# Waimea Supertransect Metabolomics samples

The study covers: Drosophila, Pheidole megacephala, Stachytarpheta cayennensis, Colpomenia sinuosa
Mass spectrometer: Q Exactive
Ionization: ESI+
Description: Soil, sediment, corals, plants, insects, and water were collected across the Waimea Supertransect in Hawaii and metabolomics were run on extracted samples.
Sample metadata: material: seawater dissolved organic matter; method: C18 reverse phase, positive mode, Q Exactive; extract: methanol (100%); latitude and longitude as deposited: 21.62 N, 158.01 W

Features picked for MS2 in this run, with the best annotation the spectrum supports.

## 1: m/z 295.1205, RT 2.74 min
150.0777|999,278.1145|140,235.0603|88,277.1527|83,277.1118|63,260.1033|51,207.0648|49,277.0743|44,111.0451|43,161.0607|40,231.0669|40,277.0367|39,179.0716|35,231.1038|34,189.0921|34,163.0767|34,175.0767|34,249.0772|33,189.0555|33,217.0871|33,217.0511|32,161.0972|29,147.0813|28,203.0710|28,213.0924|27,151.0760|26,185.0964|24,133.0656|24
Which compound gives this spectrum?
No confident match or formula.

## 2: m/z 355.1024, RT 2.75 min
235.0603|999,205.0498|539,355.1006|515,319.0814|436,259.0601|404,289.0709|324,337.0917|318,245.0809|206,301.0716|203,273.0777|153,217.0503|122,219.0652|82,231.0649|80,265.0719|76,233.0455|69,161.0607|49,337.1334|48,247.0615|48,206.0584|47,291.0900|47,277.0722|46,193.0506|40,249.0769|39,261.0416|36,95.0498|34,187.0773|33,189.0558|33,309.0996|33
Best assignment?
Level 3: C16H18O9 | [M+H]+ | Isobiflorin or isomer | Cc1cc(=O)c2c(O)cc(O)c(C3OC(CO)C(O)C(O)C3O)c2o1.
Peak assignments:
- 355.1006: C16H19O9+ precursor
- 337.0917: C16H17O8+ loss of H2O
- 319.0814: C16H15O7+ loss of 2 H2O
- 301.0716: C16H13O6+ loss of 3 H2O
- 289.0709: C15H13O6+ loss of CH6O3
- 277.0722: C14H13O6+ loss of C2H6O3
- 273.0777: C15H13O5+ loss of CH6O4
- 265.0719: C13H13O6+ loss of C3H6O3
- 259.0601: C14H11O5+ loss of C2H8O4
- 249.0769: C13H13O5+ loss of C3H6O4
- 247.0615: C13H11O5+ loss of C3H8O4
- 245.0809: C14H13O4+ loss of C2H6O5
- 235.0603: C12H11O5+ loss of C4H8O4
- 233.0455: C12H9O5+ loss of C4H10O4
- 231.0649: C13H11O4+ loss of C3H8O5
- 219.0652: C12H11O4+ loss of C4H8O5
- 217.0503: C12H9O4+ loss of C4H10O5
- 205.0498: C11H9O4+ loss of C5H10O5
- 193.0506: C10H9O4+ loss of C6H10O5
- 189.0558: C11H9O3+ loss of C5H10O6
- 161.0607: C10H9O2+ loss of C6H10O7

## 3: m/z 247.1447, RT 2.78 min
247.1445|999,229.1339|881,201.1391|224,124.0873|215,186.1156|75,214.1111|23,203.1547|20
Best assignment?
Ion formula C14H19N2O2+; adduct and structure open. Confidence 1.00.
Peak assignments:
- 247.1445: C14H19N2O2+ precursor
- 229.1339: C14H17N2O+ loss of H2O
- 201.1391: C13H17N2+ loss of CH2O2

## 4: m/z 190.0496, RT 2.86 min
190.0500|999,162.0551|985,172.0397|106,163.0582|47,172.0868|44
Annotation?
Ion C10H8NO3+, likely [M+H]+ of C10H7NO3; structure open. Confidence 0.92.
Possible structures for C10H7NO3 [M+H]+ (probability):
- 1-oxo-1,2-dihydroisoquinoline-3-carboxylic acid, O=C(O)c1cc2ccccc2c(O)n1, p=0.18
- (8-hydroxyquinolin-2-yl) formate, O=COc1ccc2cccc(O)c2n1, p=0.09
- 8-hydroxy-2-quinolinecarboxylic acid, O=C(O)c1ccc2cccc(O)c2n1, p=0.08
- none of these, p=0.65
Peak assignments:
- 190.0500: C10H8NO3+ precursor
- 172.0397: C10H6NO2+ loss of H2O
- 162.0551: C9H8NO2+ loss of CO

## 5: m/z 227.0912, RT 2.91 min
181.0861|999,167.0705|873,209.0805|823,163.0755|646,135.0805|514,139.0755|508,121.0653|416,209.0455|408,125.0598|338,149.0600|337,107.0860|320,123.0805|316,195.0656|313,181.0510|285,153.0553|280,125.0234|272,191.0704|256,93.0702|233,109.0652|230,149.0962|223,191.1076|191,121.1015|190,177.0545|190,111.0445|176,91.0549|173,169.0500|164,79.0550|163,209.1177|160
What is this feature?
Not annotated.

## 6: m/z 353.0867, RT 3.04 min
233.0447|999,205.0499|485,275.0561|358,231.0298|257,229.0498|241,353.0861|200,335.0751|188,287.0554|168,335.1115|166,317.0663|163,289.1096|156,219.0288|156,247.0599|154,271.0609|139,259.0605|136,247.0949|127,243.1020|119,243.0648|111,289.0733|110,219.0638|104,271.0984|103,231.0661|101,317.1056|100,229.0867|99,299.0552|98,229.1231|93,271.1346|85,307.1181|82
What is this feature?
Ion formula C16H17O9+; adduct and structure open. Confidence 1.00.
Peak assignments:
- 353.0861: C16H17O9+ precursor
- 317.0663: C16H13O7+ loss of 2 H2O
- 299.0552: C16H11O6+ loss of 3 H2O
- 287.0554: C15H11O6+ loss of CH6O3
- 275.0561: C14H11O6+ loss of C2H6O3
- 271.0609: C15H11O5+ loss of CH6O4
- 259.0605: C14H11O5+ loss of C2H6O4
- 247.0599: C13H11O5+ loss of C3H6O4
- 243.0648: C14H11O4+ loss of C2H6O5
- 233.0447: C12H9O5+ loss of C4H8O4
- 231.0661: C13H11O4+ loss of C3H6O5
- 231.0298: C12H7O5+ loss of C4H10O4
- 229.0867: C14H13O3+ loss of C2H4O6
- 229.0498: C13H9O4+ loss of C3H8O5
- 219.0288: C11H7O5+ loss of C5H10O4
- 205.0499: C11H9O4+ loss of C5H8O5

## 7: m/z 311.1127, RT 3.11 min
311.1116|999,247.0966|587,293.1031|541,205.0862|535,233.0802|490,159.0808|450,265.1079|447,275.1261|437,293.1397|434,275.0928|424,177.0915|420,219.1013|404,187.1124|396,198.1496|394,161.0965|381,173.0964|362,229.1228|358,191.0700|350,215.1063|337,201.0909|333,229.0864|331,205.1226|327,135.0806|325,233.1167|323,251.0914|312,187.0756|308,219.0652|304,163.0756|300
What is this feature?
Ion formula C15H19O7+; adduct and structure open. Another ion of the same compound would help confirm this. Confidence 0.95.
Peak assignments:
- 311.1116: C15H19O7+ precursor
- 293.1031: C15H17O6+ loss of H2O
- 275.0928: C15H15O5+ loss of 2 H2O
- 265.1079: C14H17O5+ loss of CH2O2
- 251.0914: C13H15O5+ loss of C2H4O2
- 247.0966: C14H15O4+ loss of CH2O2 + H2O
- 229.0864: C14H13O3+ loss of CH6O4
- 219.1013: C13H15O3+ loss of C2H4O4
- 219.0652: C12H11O4+ loss of C3H8O3
- 215.1063: C14H15O2+ loss of CH4O5
- 205.1226: C13H17O2+ loss of C2H2O5
- 205.0862: C12H13O3+ loss of C3H6O4
- 201.0909: C13H13O2+ loss of C2H6O5
- 191.0700: C11H11O3+ loss of C4H8O4
- 187.1124: C13H15O+ loss of C2H4O6
- 187.0756: C12H11O2+ loss of C3H8O5
- 177.0915: C11H13O2+ loss of C4H6O5
- 173.0964: C12H13O+ loss of C3H6O6
- 163.0756: C10H11O2+ loss of C5H8O5
- 161.0965: C11H13O+ loss of C4H6O6
- 159.0808: C11H11O+ loss of C4H8O6
- 135.0806: C9H11O+ loss of C6H8O6

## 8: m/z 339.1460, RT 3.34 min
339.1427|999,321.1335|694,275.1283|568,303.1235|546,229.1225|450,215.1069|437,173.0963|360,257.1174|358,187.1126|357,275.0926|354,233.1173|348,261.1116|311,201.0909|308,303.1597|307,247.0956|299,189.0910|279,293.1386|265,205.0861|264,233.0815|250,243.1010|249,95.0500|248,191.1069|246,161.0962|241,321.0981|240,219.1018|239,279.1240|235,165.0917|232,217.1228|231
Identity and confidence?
Unknown.

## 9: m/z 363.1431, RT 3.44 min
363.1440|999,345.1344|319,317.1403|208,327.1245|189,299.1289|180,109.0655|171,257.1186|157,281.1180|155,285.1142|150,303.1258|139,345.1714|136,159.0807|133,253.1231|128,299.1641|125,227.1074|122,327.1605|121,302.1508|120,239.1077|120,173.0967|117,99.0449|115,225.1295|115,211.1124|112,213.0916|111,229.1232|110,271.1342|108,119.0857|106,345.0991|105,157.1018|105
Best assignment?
Ion formula C19H23O7+; adduct and structure open. Confidence 0.99.
Peak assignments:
- 363.1440: C19H23O7+ precursor
- 345.1344: C19H21O6+ loss of H2O
- 327.1245: C19H19O5+ loss of 2 H2O
- 317.1403: C18H21O5+ loss of CH2O2
- 302.1508: C18H22O4+•
- 299.1289: C18H19O4+ loss of CH2O2 + H2O
- 285.1142: C17H17O4+ loss of C2H6O3
- 281.1180: C18H17O3+ loss of CH6O4
- 271.1342: C17H19O3+ loss of C2H4O4
- 257.1186: C16H17O3+ loss of C3H6O4
- 253.1231: C17H17O2+ loss of C2H6O5
- 239.1077: C16H15O2+ loss of C3H8O5
- 229.1232: C15H17O2+ loss of C4H6O5
- 227.1074: C15H15O2+ loss of C4H8O5
- 213.0916: C14H13O2+ loss of C5H10O5
- 211.1124: C15H15O+ loss of C4H8O6
- 173.0967: C12H13O+ loss of C7H10O6
- 159.0807: C11H11O+
- 157.1018: C12H13+
- 119.0857: C9H11+
- 109.0655: C7H9O+
- 99.0449: C5H7O2+

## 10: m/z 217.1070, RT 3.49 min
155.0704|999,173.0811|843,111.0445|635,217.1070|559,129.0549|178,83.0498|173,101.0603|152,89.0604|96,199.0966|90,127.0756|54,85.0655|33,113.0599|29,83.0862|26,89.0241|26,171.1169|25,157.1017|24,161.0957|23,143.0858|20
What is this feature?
Ion formula C10H17O5+; adduct and structure open. Confidence 0.99.
Peak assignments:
- 217.1070: C10H17O5+ precursor
- 199.0966: C10H15O4+ loss of H2O
- 173.0811: C8H13O4+ loss of C2H4O
- 155.0704: C8H11O3+ loss of C2H6O2
- 129.0549: C6H9O3+ loss of C4H8O2
- 127.0756: C7H11O2+ loss of C3H6O3
- 111.0445: C6H7O2+ loss of C4H10O3
- 101.0603: C5H9O2+ loss of C5H8O3
- 89.0604: C4H9O2+ loss of C6H8O3
- 83.0498: C5H7O+ loss of C5H10O4

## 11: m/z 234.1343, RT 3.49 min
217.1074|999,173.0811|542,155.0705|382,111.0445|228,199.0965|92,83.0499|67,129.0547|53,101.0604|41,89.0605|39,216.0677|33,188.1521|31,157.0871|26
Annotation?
Ion formula C10H20NO5+; adduct and structure open. Confidence 1.00.
Peak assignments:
- 217.1074: C10H17O5+ loss of NH3
- 199.0965: C10H15O4+ loss of H2O + NH3
- 173.0811: C8H13O4+ loss of C2H7NO
- 155.0705: C8H11O3+ loss of C2H9NO2
- 129.0547: C6H9O3+ loss of C4H11NO2
- 111.0445: C6H7O2+ loss of C4H13NO3
- 101.0604: C5H9O2+ loss of C5H11NO3
- 83.0499: C5H7O+ loss of C5H13NO4

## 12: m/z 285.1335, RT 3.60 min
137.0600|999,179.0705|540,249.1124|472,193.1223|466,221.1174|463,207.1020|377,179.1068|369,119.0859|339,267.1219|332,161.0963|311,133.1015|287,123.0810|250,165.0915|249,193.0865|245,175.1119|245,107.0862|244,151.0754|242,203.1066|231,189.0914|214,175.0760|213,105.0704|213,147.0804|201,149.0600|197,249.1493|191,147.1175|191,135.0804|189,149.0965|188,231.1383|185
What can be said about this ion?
Ion C14H21O6+, likely [M+H]+ of C14H20O6; structure open. Confidence 0.84.
Possible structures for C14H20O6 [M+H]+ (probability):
- CC1CC(O)C23OC4(O)CC12CC(=O)OOC3(C)C4C, p=0.05
- CC1C(=O)OC2OC3(C)CCC4C(O)CCC1C24OO3, p=0.04
- CC1(C)C(=O)C2(C)CC3(O)OC(OC31)C2(C)CC(=O)O, p=0.03
- none of these, p=0.88
Peak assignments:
- 249.1124: C14H17O4+ loss of 2 H2O
- 221.1174: C13H17O3+ loss of CH2O2 + H2O
- 207.1020: C12H15O3+ loss of C2H6O3
- 203.1066: C13H15O2+ loss of CH6O4
- 193.1223: C12H17O2+ loss of C2H4O4
- 193.0865: C11H13O3+ loss of C3H8O3
- 189.0914: C12H13O2+ loss of C2H8O4
- 179.1068: C11H15O2+ loss of C3H6O4
- 179.0705: C10H11O3+ loss of C4H10O3
- 175.1119: C12H15O+ loss of C2H6O5
- 175.0760: C11H11O2+ loss of C3H10O4
- 165.0915: C10H13O2+ loss of C4H8O4
- 161.0963: C11H13O+ loss of C3H8O5
- 151.0754: C9H11O2+ loss of C5H10O4
- 149.0965: C10H13O+ loss of C4H8O5
- 149.0600: C9H9O2+ loss of C5H12O4
- 147.1175: C11H15+ loss of C3H6O6
- 147.0804: C10H11O+ loss of C4H10O5
- 137.0600: C8H9O2+ loss of C6H12O4
- 135.0804: C9H11O+ loss of C5H10O5
- 133.1015: C10H13+ loss of C4H8O6
- 123.0810: C8H11O+ loss of C6H10O5
- 119.0859: C9H11+ loss of C5H10O6
- 107.0862: C8H11+ loss of C6H10O6
- 105.0704: C8H9+ loss of C6H12O6

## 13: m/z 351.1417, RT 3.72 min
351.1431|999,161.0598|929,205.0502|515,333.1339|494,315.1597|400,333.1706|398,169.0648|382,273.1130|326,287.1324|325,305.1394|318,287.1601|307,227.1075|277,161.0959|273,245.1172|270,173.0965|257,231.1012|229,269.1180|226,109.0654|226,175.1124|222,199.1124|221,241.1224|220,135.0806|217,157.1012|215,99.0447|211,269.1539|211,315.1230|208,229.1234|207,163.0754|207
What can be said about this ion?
Ion formula C16H24NaO7+; adduct and structure open. Another ion of the same compound would help confirm this. Confidence 0.98.
Peak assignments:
- 351.1431: C16H24NaO7+ precursor
- 333.1339: C16H22NaO6+ loss of H2O
- 273.1130: C16H17O4+ loss of H7NaO3
- 245.1172: C15H17O3+ loss of CH7NaO4
- 229.1234: C15H17O2+ loss of CH7NaO5
- 227.1075: C15H15O2+ loss of CH9NaO5
- 199.1124: C14H15O+ loss of C2H9NaO6
- 175.1124: C12H15O+ loss of C4H9NaO6
- 173.0965: C12H13O+ loss of C4H11NaO6
- 169.0648: C12H9O+ loss of C4H15NaO6
- 163.0754: C10H11O2+ loss of C6H13NaO5
- 161.0959: C11H13O+ loss of C5H11NaO6
- 161.0598: C10H9O2+ loss of C6H15NaO5
- 157.1012: C12H13+ loss of C4H11NaO7
- 135.0806: C9H11O+
- 109.0654: C7H9O+
- 99.0447: C5H7O2+

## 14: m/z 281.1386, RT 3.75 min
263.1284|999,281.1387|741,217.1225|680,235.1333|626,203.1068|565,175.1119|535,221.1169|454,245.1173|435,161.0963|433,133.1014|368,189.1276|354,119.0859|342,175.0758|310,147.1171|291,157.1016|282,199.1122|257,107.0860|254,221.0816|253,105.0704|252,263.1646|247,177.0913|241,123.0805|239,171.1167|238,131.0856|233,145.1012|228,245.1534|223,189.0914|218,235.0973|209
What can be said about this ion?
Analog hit: artemisinin | CC1CCC2C(C)C(=O)OC3OC4(C)CCC1C32OO4 | [M+H-H2O]+ | delta +15.9949 | +O. Ion formula C15H21O5+. The formula is firmer than the structure.
Peak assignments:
- 281.1387: C15H21O5+ precursor
- 263.1284: C15H19O4+ loss of H2O
- 245.1173: C15H17O3+ loss of 2 H2O
- 235.1333: C14H19O3+ loss of CH2O2
- 221.1169: C13H17O3+ loss of C2H4O2
- 217.1225: C14H17O2+ loss of CH2O2 + H2O
- 203.1068: C13H15O2+ loss of C2H6O3
- 199.1122: C14H15O+ loss of CH6O4
- 189.1276: C13H17O+ loss of C2H4O4
- 189.0914: C12H13O2+ loss of C3H8O3
- 177.0913: C11H13O2+ loss of C4H8O3
- 175.1119: C12H15O+ loss of C3H6O4
- 175.0758: C11H11O2+ loss of C4H10O3
- 161.0963: C11H13O+ loss of C4H8O4
- 145.1012: C11H13+ loss of C4H8O5
- 133.1014: C10H13+ loss of C5H8O5
- 131.0856: C10H11+ loss of C5H10O5
- 123.0805: C8H11O+ loss of C7H10O4
- 119.0859: C9H11+ loss of C6H10O5
- 107.0860: C8H11+ loss of C7H10O5
- 105.0704: C8H9+ loss of C7H12O5

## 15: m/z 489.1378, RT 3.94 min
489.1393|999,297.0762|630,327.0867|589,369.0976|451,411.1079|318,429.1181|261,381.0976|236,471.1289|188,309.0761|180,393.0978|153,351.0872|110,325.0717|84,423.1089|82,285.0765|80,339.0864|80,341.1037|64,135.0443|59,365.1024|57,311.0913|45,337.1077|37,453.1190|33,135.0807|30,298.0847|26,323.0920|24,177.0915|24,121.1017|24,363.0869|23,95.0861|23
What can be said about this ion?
Ion C24H25O11+, likely [M+H]+ of C24H24O11; structure open. Confidence 0.98.
Possible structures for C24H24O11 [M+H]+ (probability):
- COc1ccc(-c2cc(=O)c3c(O)cc(O)c(C4OC(CO)C(O)C(O)C4OC(C)=O)c3o2)cc1 (in silico), p=0.15
- none of these, p=0.85
Peak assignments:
- 489.1393: C24H25O11+ precursor
- 471.1289: C24H23O10+ loss of H2O
- 453.1190: C24H21O9+ loss of 2 H2O
- 429.1181: C22H21O9+ loss of C2H4O2
- 423.1089: C23H19O8+ loss of CH6O3
- 411.1079: C22H19O8+ loss of C2H6O3
- 393.0978: C22H17O7+ loss of C2H8O4
- 381.0976: C21H17O7+ loss of C3H8O4
- 369.0976: C20H17O7+ loss of C4H8O4
- 365.1024: C21H17O6+ loss of C3H8O5
- 351.0872: C20H15O6+ loss of C4H10O5
- 341.1037: C19H17O6+ loss of C5H8O5
- 339.0864: C19H15O6+ loss of C5H10O5
- 337.1077: C20H17O5+ loss of C4H8O6
- 327.0867: C18H15O6+ loss of C6H10O5
- 325.0717: C18H13O6+ loss of C6H12O5
- 311.0913: C18H15O5+ loss of C6H10O6
- 309.0761: C18H13O5+ loss of C6H12O6
- 297.0762: C17H13O5+ loss of C7H12O6
- 285.0765: C16H13O5+
- 135.0807: C9H11O+
- 135.0443: C8H7O2+

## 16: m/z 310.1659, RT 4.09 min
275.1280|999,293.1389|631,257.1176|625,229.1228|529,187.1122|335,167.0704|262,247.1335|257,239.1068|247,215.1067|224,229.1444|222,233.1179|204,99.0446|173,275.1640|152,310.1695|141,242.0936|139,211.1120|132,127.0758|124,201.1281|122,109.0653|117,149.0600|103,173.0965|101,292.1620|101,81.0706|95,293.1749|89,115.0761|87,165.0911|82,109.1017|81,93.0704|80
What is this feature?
Ion C16H24NO5+, likely [M+NH4]+ of C16H20O5; structure open. Confidence 0.95.
Peak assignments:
- 310.1695: C16H24NO5+ precursor
- 293.1389: C16H21O5+ loss of NH3
- 275.1280: C16H19O4+ loss of H2O + NH3
- 257.1176: C16H17O3+ loss of 2 H2O + NH3
- 247.1335: C15H19O3+ loss of CH5NO2
- 242.0936: C15H14O3+•
- 239.1068: C16H15O2+ loss of H9NO3
- 233.1179: C14H17O3+ loss of C2H7NO2
- 229.1444: C12H21O4+ loss of C4H3NO
- 229.1228: C15H17O2+ loss of CH7NO3
- 215.1067: C14H15O2+ loss of C2H9NO3
- 211.1120: C15H15O+ loss of CH9NO4
- 201.1281: C14H17O+ loss of C2H7NO4
- 187.1122: C13H15O+ loss of C3H9NO4
- 173.0965: C12H13O+ loss of C4H11NO4
- 167.0704: C9H11O3+ loss of C7H13NO2
- 165.0911: C10H13O2+ loss of C6H11NO3
- 149.0600: C9H9O2+ loss of C7H15NO3
- 127.0758: C7H11O2+ loss of C9H13NO3
- 115.0761: C6H11O2+ loss of C10H13NO3
- 109.1017: C8H13+
- 109.0653: C7H9O+
- 99.0446: C5H7O2+
- 93.0704: C7H9+
- 81.0706: C6H9+

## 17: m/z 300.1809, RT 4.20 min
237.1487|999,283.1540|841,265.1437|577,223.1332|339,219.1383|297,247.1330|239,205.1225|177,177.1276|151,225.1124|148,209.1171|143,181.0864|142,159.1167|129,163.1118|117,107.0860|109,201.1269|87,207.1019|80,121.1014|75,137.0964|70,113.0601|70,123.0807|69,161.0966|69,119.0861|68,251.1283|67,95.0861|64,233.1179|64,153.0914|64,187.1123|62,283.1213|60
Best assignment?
Level 3: related to the [M+NH4]+ ion of 3-[4-methyl-1-(2-methylpropanoyl)-3-oxocyclohexyl]butanoic acid, CC(C)C(=O)C1(C(C)CC(=O)O)CCC(C)C(=O)C1, with +O -H2 (+13.9793 Da). Likely C15H22O5, observed as [M+NH4]+. The link is tentative.
Peak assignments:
- 283.1540: C15H23O5+ loss of NH3
- 265.1437: C15H21O4+ loss of H2O + NH3
- 247.1330: C15H19O3+ loss of 2 H2O + NH3
- 237.1487: C14H21O3+ loss of CH5NO2
- 219.1383: C14H19O2+ loss of CH7NO3
- 209.1171: C12H17O3+ loss of C3H9NO2
- 205.1225: C13H17O2+ loss of C2H9NO3
- 187.1123: C13H15O+ loss of C2H11NO4
- 181.0864: C10H13O3+ loss of C5H13NO2
- 177.1276: C12H17O+ loss of C3H9NO4
- 163.1118: C11H15O+ loss of C4H11NO4
- 161.0966: C11H13O+ loss of C4H13NO4
- 153.0914: C9H13O2+ loss of C6H13NO3
- 137.0964: C9H13O+ loss of C6H13NO4
- 121.1014: C9H13+ loss of C6H13NO5
- 119.0861: C9H11+ loss of C6H15NO5
- 107.0860: C8H11+ loss of C7H15NO5

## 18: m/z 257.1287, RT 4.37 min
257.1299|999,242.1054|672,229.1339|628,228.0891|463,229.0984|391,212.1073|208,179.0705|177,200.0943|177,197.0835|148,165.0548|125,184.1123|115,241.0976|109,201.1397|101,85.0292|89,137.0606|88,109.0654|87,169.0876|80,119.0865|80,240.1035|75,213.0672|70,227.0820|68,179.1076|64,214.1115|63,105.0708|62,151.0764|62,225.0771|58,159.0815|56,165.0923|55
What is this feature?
Ion formula C15H17N2O2+; adduct and structure open. Confidence 1.00.
Peak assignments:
- 257.1299: C15H17N2O2+ precursor
- 242.1054: C14H14N2O2+•
- 241.0976: C14H13N2O2+ loss of CH4
- 240.1035: C15H14NO2+ loss of NH3
- 229.1339: C14H17N2O+ loss of CO
- 229.0984: C13H13N2O2+ loss of C2H4
- 228.0891: C13H12N2O2+•
- 227.0820: C13H11N2O2+ loss of C2H6
- 213.0672: C12H9N2O2+ loss of C3H8
- 212.1073: C14H14NO+ loss of CH3NO
- 201.1397: C13H17N2+ loss of C2O2
- 200.0943: C12H12N2O+•
- 197.0835: C13H11NO+•
- 184.1123: C13H14N+ loss of C2H3NO2
- 179.1076: C11H15O2+ loss of C4H2N2
- 165.0923: C10H13O2+ loss of C5H4N2
- 159.0815: C11H11O+ loss of C4H6N2O
- 151.0764: C9H11O2+ loss of C6H6N2
- 137.0606: C8H9O2+ loss of C7H8N2
- 119.0865: C9H11+ loss of C6H6N2O2
- 109.0654: C7H9O+ loss of C8H8N2O
- 105.0708: C8H9+ loss of C7H8N2O2
- 85.0292: C4H5O2+ loss of C11H12N2

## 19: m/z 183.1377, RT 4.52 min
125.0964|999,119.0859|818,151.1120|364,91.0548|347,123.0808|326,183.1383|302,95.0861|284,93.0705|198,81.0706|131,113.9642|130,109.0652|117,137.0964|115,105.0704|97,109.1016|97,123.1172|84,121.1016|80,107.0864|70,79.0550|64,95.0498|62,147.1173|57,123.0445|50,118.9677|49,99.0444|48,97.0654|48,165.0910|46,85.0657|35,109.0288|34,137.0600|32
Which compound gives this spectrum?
Ion formula C11H19O2+; adduct and structure open. Confidence 1.00.
Peak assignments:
- 183.1383: C11H19O2+ precursor
- 151.1120: C10H15O+ loss of CH4O
- 147.1173: C11H15+ loss of 2 H2O
- 137.0964: C9H13O+ loss of C2H6O
- 125.0964: C8H13O+ loss of C3H6O
- 123.1172: C9H15+ loss of C2H4O2
- 123.0808: C8H11O+ loss of C3H8O
- 121.1016: C9H13+ loss of C2H6O2
- 119.0859: C9H11+ loss of C2H8O2
- 109.1016: C8H13+ loss of C3H6O2
- 109.0652: C7H9O+ loss of C4H10O
- 107.0864: C8H11+ loss of C3H8O2
- 105.0704: C8H9+ loss of C3H10O2
- 99.0444: C5H7O2+ loss of C6H12
- 97.0654: C6H9O+ loss of C5H10O
- 95.0861: C7H11+ loss of C4H8O2
- 95.0498: C6H7O+ loss of C5H12O
- 93.0705: C7H9+ loss of C4H10O2
- 91.0548: C7H7+ loss of C4H12O2
- 81.0706: C6H9+ loss of C5H10O2
- 79.0550: C6H7+ loss of C5H12O2

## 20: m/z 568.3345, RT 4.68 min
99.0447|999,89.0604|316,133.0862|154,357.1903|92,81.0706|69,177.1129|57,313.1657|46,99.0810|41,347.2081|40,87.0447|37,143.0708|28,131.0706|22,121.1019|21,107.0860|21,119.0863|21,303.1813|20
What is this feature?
Ion C26H50NO12+, likely [M+NH4]+ of C26H46O12; structure open. Confidence 0.93.
Peak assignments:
- 347.2081: C17H31O7+
- 177.1129: C8H17O4+
- 133.0862: C6H13O3+
- 99.0810: C6H11O+
- 99.0447: C5H7O2+
- 89.0604: C4H9O2+
- 81.0706: C6H9+
